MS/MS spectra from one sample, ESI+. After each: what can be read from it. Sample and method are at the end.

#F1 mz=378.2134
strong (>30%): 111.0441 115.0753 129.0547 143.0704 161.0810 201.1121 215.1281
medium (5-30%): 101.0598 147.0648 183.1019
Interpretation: Ion C17H32NO8+, likely [M+NH4]+ of C17H28O8; structure open. Likely class: Carboxylic acids and derivatives. Estimated probability 1.00. Retention 31 s.
Chance of each structure for C17H28O8 [M+NH4]+: COC(=O)CCCCC(=O)OCCCCOC(=O)CCCCC(=O)O (in silico): 0.07; O=C(O)CCCCCC(=O)OCCCCOC(=O)CCCCC(=O)O (in silico): 0.04; none of these: 0.89
Peak formulas, by exact mass: 101.0598 C5H9O2+; 111.0441 C6H7O2+; 115.0753 C6H11O2+; 143.0704 C7H11O3+; 161.0810 C7H13O4+; 183.1019 C10H15O3+ loss of C7H17NO5; 201.1121 C10H17O4+ loss of C7H15NO4; 215.1281 C11H19O4+ loss of C6H13NO4

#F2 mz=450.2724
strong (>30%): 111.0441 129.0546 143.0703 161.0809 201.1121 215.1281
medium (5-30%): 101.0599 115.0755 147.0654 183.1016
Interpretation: Ion C21H40NO9+, likely [M+NH4]+ of C21H36O9; structure open. Estimated probability 0.98. Retention 31 s.
Peak formulas, by exact mass: 101.0599 C5H9O2+; 111.0441 C6H7O2+; 115.0755 C6H11O2+; 143.0703 C7H11O3+; 161.0809 C7H13O4+; 183.1016 C10H15O3+; 201.1121 C10H17O4+; 215.1281 C11H19O4+

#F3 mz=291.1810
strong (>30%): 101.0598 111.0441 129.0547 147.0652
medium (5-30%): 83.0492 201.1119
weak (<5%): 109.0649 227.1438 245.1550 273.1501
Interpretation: Ion C14H27O6+, likely [M+H]+ of C14H26O6; structure open. Likely class: Fatty Acyls. Estimated probability 0.99. Retention 30 s.
Peak formulas, by exact mass: 83.0492 C5H7O+; 101.0598 C5H9O2+ loss of C9H18O4; 111.0441 C6H7O2+ loss of C8H20O4; 201.1119 C10H17O4+ loss of C4H10O2

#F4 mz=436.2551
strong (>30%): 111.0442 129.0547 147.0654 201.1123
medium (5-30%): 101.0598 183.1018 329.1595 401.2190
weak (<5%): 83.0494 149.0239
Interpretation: (AA-BD)2 linear, O=C(O)CCCCC(=O)OCCCCOC(=O)CCCCC(=O)OCCCCO or a close isomer (C20H34O9, [M+NH4]+). Estimated probability 0.99. Retention 37 s.
Chance of each structure for C20H34O9 [M+NH4]+: (AA-BD)2 linear, O=C(O)CCCCC(=O)OCCCCOC(=O)CCCCC(=O)OCCCCO: 0.41; none of these: 0.59
Peak formulas, by exact mass: 83.0494 C5H7O+; 101.0598 C5H9O2+; 111.0442 C6H7O2+; 183.1018 C10H15O3+; 201.1123 C10H17O4+

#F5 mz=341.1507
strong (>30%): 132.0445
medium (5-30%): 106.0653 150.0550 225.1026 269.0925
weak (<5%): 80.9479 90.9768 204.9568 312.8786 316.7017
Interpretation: The ion is C19H21N2O4+. Estimated probability 0.99. Retention 37 s.
Peak formulas, by exact mass: 106.0653 C7H8N+; 132.0445 C8H6NO+; 150.0550 C8H8NO2+ loss of C11H13NO2; 225.1026 C14H13N2O+ loss of C5H8O3; 269.0925 C15H13N2O3+ loss of C4H8O

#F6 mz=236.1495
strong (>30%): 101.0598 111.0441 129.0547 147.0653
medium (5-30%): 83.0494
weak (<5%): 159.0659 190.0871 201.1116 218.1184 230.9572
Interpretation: The ion is C10H22NO5+. Estimated probability 1.00. Retention 38 s.
Peak formulas, by exact mass: 83.0494 C5H7O+ loss of C5H15NO4; 101.0598 C5H9O2+ loss of C5H13NO3; 111.0441 C6H7O2+ loss of C4H15NO3; 159.0659 C7H11O4+ loss of C3H11NO

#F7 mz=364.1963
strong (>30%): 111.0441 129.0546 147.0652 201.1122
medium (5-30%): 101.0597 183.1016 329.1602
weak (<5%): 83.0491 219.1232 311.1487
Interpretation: Ion C16H30NO8+, likely [M+NH4]+ of C16H26O8; structure open. Estimated probability 1.00. Retention 29 s.
Chance of each structure for C16H26O8 [M+NH4]+: 6-[4-(5-carboxypentanoyloxy)butoxy]-6-oxohexanoic acid, O=C(O)CCCCC(=O)OCCCCOC(=O)CCCCC(=O)O: 0.61; 6-[3-(5-carboxypentanoyloxy)butoxy]-6-oxohexanoic acid, CC(CCOC(=O)CCCCC(=O)O)OC(=O)CCCCC(=O)O: 0.15; none of these: 0.24
Peak formulas, by exact mass: 101.0597 C5H9O2+; 111.0441 C6H7O2+; 183.1016 C10H15O3+ loss of C6H15NO5; 201.1122 C10H17O4+ loss of C6H13NO4; 329.1602 C16H25O7+ loss of H2O + NH3

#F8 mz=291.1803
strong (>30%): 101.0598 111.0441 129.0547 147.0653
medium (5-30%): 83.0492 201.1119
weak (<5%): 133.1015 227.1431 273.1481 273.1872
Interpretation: Ion C14H27O6+, likely [M+H]+ of C14H26O6; structure open. Estimated probability 0.99. Retention 40 s.
Peak formulas, by exact mass: 83.0492 C5H7O+; 101.0598 C5H9O2+ loss of C9H18O4; 111.0441 C6H7O2+ loss of C8H20O4; 201.1119 C10H17O4+ loss of C4H10O2

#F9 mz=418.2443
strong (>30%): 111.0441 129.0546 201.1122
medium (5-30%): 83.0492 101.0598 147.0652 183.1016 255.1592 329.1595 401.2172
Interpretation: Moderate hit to (AA-BD)2 cylic, O=C1CCCCC(=O)OCCCCOC(=O)CCCCC(=O)OCCCCO1; C20H32O8 as [M+NH4]+. The formula is firmer than the structure. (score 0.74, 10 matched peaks). Retention 29 s.
Peak formulas, by exact mass: 83.0492 C5H7O+; 101.0598 C5H9O2+; 111.0441 C6H7O2+; 183.1016 C10H15O3+; 201.1122 C10H17O4+; 255.1592 C14H23O4+ loss of C6H13NO4; 401.2172 C20H33O8+ loss of NH3

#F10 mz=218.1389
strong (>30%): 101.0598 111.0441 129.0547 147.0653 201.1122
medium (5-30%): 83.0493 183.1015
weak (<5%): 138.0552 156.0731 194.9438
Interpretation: The ion is C10H20NO4+. Estimated probability 1.00. Retention 29 s.
Peak formulas, by exact mass: 83.0493 C5H7O+ loss of C5H13NO3; 101.0598 C5H9O2+ loss of C5H11NO2; 111.0441 C6H7O2+ loss of C4H13NO2; 183.1015 C10H15O3+ loss of H2O + NH3; 201.1122 C10H17O4+ loss of NH3

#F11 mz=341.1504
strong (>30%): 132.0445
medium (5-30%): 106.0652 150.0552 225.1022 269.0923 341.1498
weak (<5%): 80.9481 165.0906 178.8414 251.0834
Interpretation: The ion is C19H21N2O4+. Estimated probability 0.99. Retention 30 s.
Peak formulas, by exact mass: 106.0652 C7H8N+; 132.0445 C8H6NO+; 150.0552 C8H8NO2+ loss of C11H13NO2; 225.1022 C14H13N2O+ loss of C5H8O3; 269.0923 C15H13N2O3+ loss of C4H8O; 341.1498 precursor

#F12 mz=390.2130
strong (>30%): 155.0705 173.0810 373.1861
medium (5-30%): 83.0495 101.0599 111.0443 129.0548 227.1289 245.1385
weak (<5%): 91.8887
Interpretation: Ion C18H32NO8+, likely [M+NH4]+ of C18H28O8; structure open. Estimated probability 1.00. Retention 29 s.
Chance of each structure for C18H28O8 [M+NH4]+: O=C1CCCCC(=O)OCCOC(=O)CCCCC(=O)OCCCCO1 (in silico): 0.11; none of these: 0.89
Peak formulas, by exact mass: 83.0495 C5H7O+; 101.0599 C5H9O2+; 111.0443 C6H7O2+; 155.0705 C8H11O3+; 173.0810 C8H13O4+; 227.1289 C12H19O4+ loss of C6H13NO4; 245.1385 C12H21O5+ loss of C6H11NO3; 373.1861 C18H29O8+ loss of NH3

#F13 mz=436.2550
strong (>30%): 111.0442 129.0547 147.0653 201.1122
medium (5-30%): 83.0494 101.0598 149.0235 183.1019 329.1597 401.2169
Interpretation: (AA-BD)2 linear, O=C(O)CCCCC(=O)OCCCCOC(=O)CCCCC(=O)OCCCCO or a close isomer (C20H34O9, [M+NH4]+). Likely class: Hydroxy acids and derivatives. Estimated probability 0.99. Retention 31 s.
Chance of each structure for C20H34O9 [M+NH4]+: (AA-BD)2 linear, O=C(O)CCCCC(=O)OCCCCOC(=O)CCCCC(=O)OCCCCO: 0.41; none of these: 0.59
Peak formulas, by exact mass: 83.0494 C5H7O+; 101.0598 C5H9O2+; 111.0442 C6H7O2+; 149.0235 C8H5O3+; 183.1019 C10H15O3+; 201.1122 C10H17O4+; 401.2169 C20H33O8+ loss of H2O + NH3

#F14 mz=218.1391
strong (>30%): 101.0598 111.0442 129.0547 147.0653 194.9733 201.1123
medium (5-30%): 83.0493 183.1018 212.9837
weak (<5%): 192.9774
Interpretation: The ion is C10H20NO4+. Estimated probability 0.97. Retention 34 s.
Peak formulas, by exact mass: 83.0493 C5H7O+ loss of C5H13NO3; 101.0598 C5H9O2+ loss of C5H11NO2; 111.0442 C6H7O2+ loss of C4H13NO2; 183.1018 C10H15O3+ loss of H2O + NH3; 201.1123 C10H17O4+ loss of NH3

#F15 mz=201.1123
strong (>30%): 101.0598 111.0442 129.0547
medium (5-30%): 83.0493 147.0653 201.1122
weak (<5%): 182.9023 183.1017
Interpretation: The ion is C10H17O4+. Possibly formed in the source. Estimated probability 1.00. Retention 34 s.
Peak formulas, by exact mass: 83.0493 C5H7O+ loss of C5H10O3; 101.0598 C5H9O2+ loss of C5H8O2; 111.0442 C6H7O2+ loss of C4H10O2; 183.1017 C10H15O3+ loss of H2O; 201.1122 precursor

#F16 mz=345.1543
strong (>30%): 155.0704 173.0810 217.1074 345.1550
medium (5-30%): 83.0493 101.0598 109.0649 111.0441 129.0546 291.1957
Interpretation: The ion is C16H25O8+. Estimated probability 0.99. Retention 39 s.
Peak formulas, by exact mass: 83.0493 C5H7O+; 101.0598 C5H9O2+; 109.0649 C7H9O+; 111.0441 C6H7O2+; 155.0704 C8H11O3+ loss of C8H14O5; 173.0810 C8H13O4+ loss of C8H12O4; 217.1074 C10H17O5+ loss of C6H8O3; 345.1550 precursor

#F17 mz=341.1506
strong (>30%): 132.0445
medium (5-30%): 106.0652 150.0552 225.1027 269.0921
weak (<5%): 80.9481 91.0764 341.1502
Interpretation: The ion is C19H21N2O4+. Estimated probability 0.99. Retention 43 s.
Peak formulas, by exact mass: 106.0652 C7H8N+; 132.0445 C8H6NO+; 150.0552 C8H8NO2+ loss of C11H13NO2; 225.1027 C14H13N2O+ loss of C5H8O3; 269.0921 C15H13N2O3+ loss of C4H8O; 341.1502 precursor

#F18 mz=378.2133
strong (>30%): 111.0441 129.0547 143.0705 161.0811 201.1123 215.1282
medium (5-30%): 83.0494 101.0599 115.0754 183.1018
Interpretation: Ion C17H32NO8+, likely [M+NH4]+ of C17H28O8; structure open. Likely class: Carboxylic acids and derivatives. Estimated probability 1.00. Retention 38 s.
Chance of each structure for C17H28O8 [M+NH4]+: COC(=O)CCCCC(=O)OCCCCOC(=O)CCCCC(=O)O (in silico): 0.07; O=C(O)CCCCCC(=O)OCCCCOC(=O)CCCCC(=O)O (in silico): 0.04; none of these: 0.89
Peak formulas, by exact mass: 83.0494 C5H7O+; 101.0599 C5H9O2+; 111.0441 C6H7O2+; 115.0754 C6H11O2+; 143.0705 C7H11O3+; 161.0811 C7H13O4+; 183.1018 C10H15O3+ loss of C7H17NO5; 201.1123 C10H17O4+ loss of C7H15NO4; 215.1282 C11H19O4+ loss of C6H13NO4

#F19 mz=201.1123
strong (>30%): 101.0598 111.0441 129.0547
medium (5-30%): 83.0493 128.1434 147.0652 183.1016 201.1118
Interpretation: The ion is C10H17O4+. Possibly formed in the source. Estimated probability 1.00. Retention 28 s.
Peak formulas, by exact mass: 83.0493 C5H7O+ loss of C5H10O3; 101.0598 C5H9O2+ loss of C5H8O2; 111.0441 C6H7O2+ loss of C4H10O2; 183.1016 C10H15O3+ loss of H2O; 201.1118 precursor

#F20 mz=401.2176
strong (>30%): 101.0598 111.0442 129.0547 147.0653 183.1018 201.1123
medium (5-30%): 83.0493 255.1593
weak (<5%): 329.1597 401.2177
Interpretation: The ion is C20H33O8+. Likely class: Carboxylic acids and derivatives. Estimated probability 1.00. Retention 33 s.
Peak formulas, by exact mass: 83.0493 C5H7O+; 101.0598 C5H9O2+; 111.0442 C6H7O2+; 183.1018 C10H15O3+; 201.1123 C10H17O4+; 255.1593 C14H23O4+ loss of C6H10O4; 401.2177 precursor

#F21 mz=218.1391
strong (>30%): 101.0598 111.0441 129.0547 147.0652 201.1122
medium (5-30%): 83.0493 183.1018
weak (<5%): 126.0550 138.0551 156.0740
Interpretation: The ion is C10H20NO4+. Estimated probability 1.00. Retention 39 s.
Peak formulas, by exact mass: 83.0493 C5H7O+ loss of C5H13NO3; 101.0598 C5H9O2+ loss of C5H11NO2; 111.0441 C6H7O2+ loss of C4H13NO2; 183.1018 C10H15O3+ loss of H2O + NH3; 201.1122 C10H17O4+ loss of NH3

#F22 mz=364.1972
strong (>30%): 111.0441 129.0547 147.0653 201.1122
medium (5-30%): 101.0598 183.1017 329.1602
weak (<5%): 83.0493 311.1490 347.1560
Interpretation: Ion C16H30NO8+, likely [M+NH4]+ of C16H26O8; structure open. Likely class: Carboxylic acids and derivatives. Estimated probability 1.00. Retention 40 s.
Chance of each structure for C16H26O8 [M+NH4]+: 6-[4-(5-carboxypentanoyloxy)butoxy]-6-oxohexanoic acid, O=C(O)CCCCC(=O)OCCCCOC(=O)CCCCC(=O)O: 0.61; 6-[3-(5-carboxypentanoyloxy)butoxy]-6-oxohexanoic acid, CC(CCOC(=O)CCCCC(=O)O)OC(=O)CCCCC(=O)O: 0.15; none of these: 0.24
Peak formulas, by exact mass: 83.0493 C5H7O+; 101.0598 C5H9O2+; 111.0441 C6H7O2+; 183.1017 C10H15O3+ loss of C6H15NO5; 201.1122 C10H17O4+ loss of C6H13NO4; 329.1602 C16H25O7+ loss of H2O + NH3

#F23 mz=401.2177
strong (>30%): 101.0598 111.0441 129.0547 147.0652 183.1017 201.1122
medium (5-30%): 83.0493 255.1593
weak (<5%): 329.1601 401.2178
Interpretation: The ion is C20H33O8+. Likely class: Carboxylic acids and derivatives. Estimated probability 1.00. Retention 38 s.
Peak formulas, by exact mass: 83.0493 C5H7O+; 101.0598 C5H9O2+; 111.0441 C6H7O2+; 183.1017 C10H15O3+; 201.1122 C10H17O4+; 255.1593 C14H23O4+ loss of C6H10O4; 329.1601 C16H25O7+ loss of C4H8O; 401.2178 precursor

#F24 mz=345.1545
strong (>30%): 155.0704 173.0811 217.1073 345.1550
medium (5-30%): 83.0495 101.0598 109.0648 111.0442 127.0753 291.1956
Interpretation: The ion is C16H25O8+. Estimated probability 0.92. Retention 33 s.
Peak formulas, by exact mass: 83.0495 C5H7O+; 101.0598 C5H9O2+; 109.0648 C7H9O+; 111.0442 C6H7O2+; 127.0753 C7H11O2+; 155.0704 C8H11O3+ loss of C8H14O5; 173.0811 C8H13O4+ loss of C8H12O4; 217.1073 C10H17O5+ loss of C6H8O3; 345.1550 precursor

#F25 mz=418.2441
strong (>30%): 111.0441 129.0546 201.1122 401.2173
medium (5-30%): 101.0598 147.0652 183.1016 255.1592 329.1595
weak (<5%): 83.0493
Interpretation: Tentative: (AA-BD)2 cylic (C20H32O8, [M+NH4]+), O=C1CCCCC(=O)OCCCCOC(=O)CCCCC(=O)OCCCCO1, or a close isomer. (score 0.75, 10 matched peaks). Retention 40 s.
Peak formulas, by exact mass: 83.0493 C5H7O+; 101.0598 C5H9O2+; 111.0441 C6H7O2+; 183.1016 C10H15O3+; 201.1122 C10H17O4+; 255.1592 C14H23O4+ loss of C6H13NO4; 401.2173 C20H33O8+ loss of NH3

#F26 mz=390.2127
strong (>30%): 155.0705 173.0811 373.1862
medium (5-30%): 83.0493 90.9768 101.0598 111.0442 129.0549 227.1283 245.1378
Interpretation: Ion C18H32NO8+, likely [M+NH4]+ of C18H28O8; structure open. Likely class: Carboxylic acids and derivatives. Estimated probability 1.00. Retention 35 s.
Chance of each structure for C18H28O8 [M+NH4]+: O=C1CCCCC(=O)OCCOC(=O)CCCCC(=O)OCCCCO1 (in silico): 0.11; none of these: 0.89
Peak formulas, by exact mass: 83.0493 C5H7O+; 101.0598 C5H9O2+; 111.0442 C6H7O2+; 155.0705 C8H11O3+; 173.0811 C8H13O4+; 227.1283 C12H19O4+ loss of C6H13NO4; 245.1378 C12H21O5+ loss of C6H11NO3; 373.1862 C18H29O8+ loss of NH3

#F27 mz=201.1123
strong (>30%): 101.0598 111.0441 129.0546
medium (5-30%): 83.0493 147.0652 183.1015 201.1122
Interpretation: The ion is C10H17O4+. Possibly formed in the source. Estimated probability 1.00. Retention 39 s.
Peak formulas, by exact mass: 83.0493 C5H7O+ loss of C5H10O3; 101.0598 C5H9O2+ loss of C5H8O2; 111.0441 C6H7O2+ loss of C4H10O2; 183.1015 C10H15O3+ loss of H2O; 201.1122 precursor

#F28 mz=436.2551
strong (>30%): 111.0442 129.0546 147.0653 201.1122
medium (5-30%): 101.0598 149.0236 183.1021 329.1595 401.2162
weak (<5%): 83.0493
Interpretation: (AA-BD)2 linear, O=C(O)CCCCC(=O)OCCCCOC(=O)CCCCC(=O)OCCCCO or a close isomer (C20H34O9, [M+NH4]+). Likely class: Hydroxy acids and derivatives. Estimated probability 0.99. Retention 42 s.
Chance of each structure for C20H34O9 [M+NH4]+: (AA-BD)2 linear, O=C(O)CCCCC(=O)OCCCCOC(=O)CCCCC(=O)OCCCCO: 0.41; none of these: 0.59
Peak formulas, by exact mass: 83.0493 C5H7O+; 101.0598 C5H9O2+; 111.0442 C6H7O2+; 149.0236 C8H5O3+; 183.1021 C10H15O3+; 201.1122 C10H17O4+; 401.2162 C20H33O8+ loss of H2O + NH3

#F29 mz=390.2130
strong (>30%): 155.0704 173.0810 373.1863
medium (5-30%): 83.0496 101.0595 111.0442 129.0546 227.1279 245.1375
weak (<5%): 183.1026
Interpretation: Ion C18H32NO8+, likely [M+NH4]+ of C18H28O8; structure open. Likely class: Carboxylic acids and derivatives. Estimated probability 1.00. Retention 40 s.
Chance of each structure for C18H28O8 [M+NH4]+: O=C1CCCCC(=O)OCCOC(=O)CCCCC(=O)OCCCCO1 (in silico): 0.11; none of these: 0.89
Peak formulas, by exact mass: 83.0496 C5H7O+; 101.0595 C5H9O2+; 111.0442 C6H7O2+; 155.0704 C8H11O3+; 173.0810 C8H13O4+; 227.1279 C12H19O4+ loss of C6H13NO4; 373.1863 C18H29O8+ loss of NH3

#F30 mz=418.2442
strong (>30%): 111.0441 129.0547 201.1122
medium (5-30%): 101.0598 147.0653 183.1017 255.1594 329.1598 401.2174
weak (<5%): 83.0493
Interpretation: Tentative: (AA-BD)2 cylic (C20H32O8, [M+NH4]+), O=C1CCCCC(=O)OCCCCOC(=O)CCCCC(=O)OCCCCO1, or a close isomer. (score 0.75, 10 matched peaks). Retention 34 s.
Peak formulas, by exact mass: 83.0493 C5H7O+; 101.0598 C5H9O2+; 111.0441 C6H7O2+; 183.1017 C10H15O3+; 201.1122 C10H17O4+; 255.1594 C14H23O4+ loss of C6H13NO4; 401.2174 C20H33O8+ loss of NH3

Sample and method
Instrument: Q Exactive
Study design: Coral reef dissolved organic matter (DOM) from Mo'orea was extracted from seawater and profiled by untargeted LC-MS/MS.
Run type: blank
Method: Q Exactive LC-MS/MS, PPL extract
Study: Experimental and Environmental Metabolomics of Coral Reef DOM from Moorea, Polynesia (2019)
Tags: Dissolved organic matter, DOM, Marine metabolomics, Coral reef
